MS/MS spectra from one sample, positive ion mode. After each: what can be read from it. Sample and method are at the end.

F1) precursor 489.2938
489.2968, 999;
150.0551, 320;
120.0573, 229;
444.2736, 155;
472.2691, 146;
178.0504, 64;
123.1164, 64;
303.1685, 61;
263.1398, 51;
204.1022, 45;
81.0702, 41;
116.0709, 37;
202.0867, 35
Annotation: The ion is C27H41N2O6+. (p = 0.94). Retention time: 4.4 min.
Peak assignments: m/z 81.0702 C6H9+; m/z 116.0709 C5H10NO2+; m/z 120.0573 C8H8O+•; m/z 123.1164 C9H15+; m/z 150.0551 C8H8NO2+; m/z 178.0504 C9H8NO3+; m/z 202.0867 C12H12NO2+; m/z 204.1022 C12H14NO2+; m/z 263.1398 C14H19N2O3+; m/z 303.1685 C17H23N2O3+; m/z 444.2736 C26H38NO5+ loss of CH3NO; m/z 472.2691 C27H38NO6+ loss of NH3; m/z 489.2968 precursor

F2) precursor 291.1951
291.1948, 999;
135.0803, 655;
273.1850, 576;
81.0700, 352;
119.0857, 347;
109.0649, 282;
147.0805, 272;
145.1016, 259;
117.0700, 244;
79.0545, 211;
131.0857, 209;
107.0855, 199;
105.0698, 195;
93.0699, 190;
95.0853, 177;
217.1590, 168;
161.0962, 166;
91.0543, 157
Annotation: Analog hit: FA 18:2;O3 | [M+H-2H2O]+ | delta -2.0157 | -H2. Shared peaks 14, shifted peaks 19. That gives C18H27O3+. The formula is firmer than the structure. Retention time: 4.5 min.
Peak assignments: m/z 79.0545 C6H7+; m/z 81.0700 C6H9+; m/z 91.0543 C7H7+; m/z 93.0699 C7H9+; m/z 95.0853 C7H11+; m/z 105.0698 C8H9+; m/z 107.0855 C8H11+; m/z 109.0649 C7H9O+; m/z 117.0700 C9H9+; m/z 119.0857 C9H11+; m/z 131.0857 C10H11+; m/z 135.0803 C9H11O+; m/z 145.1016 C11H13+; m/z 147.0805 C10H11O+; m/z 161.0962 C11H13O+; m/z 273.1850 C18H25O2+ loss of H2O; m/z 291.1948 precursor

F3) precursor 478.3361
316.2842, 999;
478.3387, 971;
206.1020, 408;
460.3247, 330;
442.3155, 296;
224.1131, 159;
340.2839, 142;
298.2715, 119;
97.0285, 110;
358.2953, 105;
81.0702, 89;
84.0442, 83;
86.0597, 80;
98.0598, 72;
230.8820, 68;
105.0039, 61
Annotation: Best ion formula, uncertain: C24H48NO8+. Another ion of the same compound would help confirm this. (p = 0.79). Retention time: 4.4 min.
Peak assignments: m/z 81.0702 C6H9+; m/z 84.0442 C4H6NO+; m/z 86.0597 C4H8NO+; m/z 97.0285 C5H5O2+; m/z 98.0598 C5H8NO+; m/z 206.1020 C8H16NO5+; m/z 224.1131 C8H18NO6+; m/z 316.2842 C18H38NO3+; m/z 340.2839 C20H38NO3+; m/z 358.2953 C20H40NO4+; m/z 442.3155 C24H44NO6+ loss of 2 H2O; m/z 460.3247 C24H46NO7+ loss of H2O; m/z 478.3387 precursor

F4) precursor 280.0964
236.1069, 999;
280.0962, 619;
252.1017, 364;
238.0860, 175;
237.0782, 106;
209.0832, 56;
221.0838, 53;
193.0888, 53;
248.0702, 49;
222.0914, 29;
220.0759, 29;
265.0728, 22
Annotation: Best ion formula, uncertain: C17H14NO3+. (p = 0.69). Retention time: 4.4 min.
Peak assignments: m/z 236.1069 C16H14NO+ loss of CO2; m/z 237.0782 C15H11NO2+•; m/z 238.0860 C15H12NO2+ loss of C2H2O; m/z 248.0702 C16H10NO2+ loss of CH4O; m/z 252.1017 C16H14NO2+ loss of CO; m/z 280.0962 precursor

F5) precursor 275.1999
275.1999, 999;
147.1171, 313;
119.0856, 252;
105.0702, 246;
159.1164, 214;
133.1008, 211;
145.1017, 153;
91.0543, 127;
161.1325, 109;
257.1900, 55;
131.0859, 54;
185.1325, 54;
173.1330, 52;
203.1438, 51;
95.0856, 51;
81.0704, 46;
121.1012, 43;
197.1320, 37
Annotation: The ion is C18H27O2+. (p = 1.00). Retention time: 4.5 min.
Peak assignments: m/z 81.0704 C6H9+; m/z 91.0543 C7H7+; m/z 95.0856 C7H11+; m/z 105.0702 C8H9+; m/z 119.0856 C9H11+; m/z 121.1012 C9H13+; m/z 131.0859 C10H11+; m/z 133.1008 C10H13+; m/z 145.1017 C11H13+; m/z 147.1171 C11H15+; m/z 159.1164 C12H15+; m/z 161.1325 C12H17+; m/z 173.1330 C13H17+; m/z 185.1325 C14H17+ loss of C4H10O2; m/z 197.1320 C15H17+ loss of C3H10O2; m/z 203.1438 C14H19O+ loss of C4H8O; m/z 257.1900 C18H25O+ loss of H2O; m/z 275.1999 precursor

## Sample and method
Organism or sample type: Zea mays, Bacillus subtilis
Acquired on: Q-Exactive
Preparation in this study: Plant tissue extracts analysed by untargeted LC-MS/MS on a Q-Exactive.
Time: time point T1
Material: seed
Study: Corn Time Laps II
Repository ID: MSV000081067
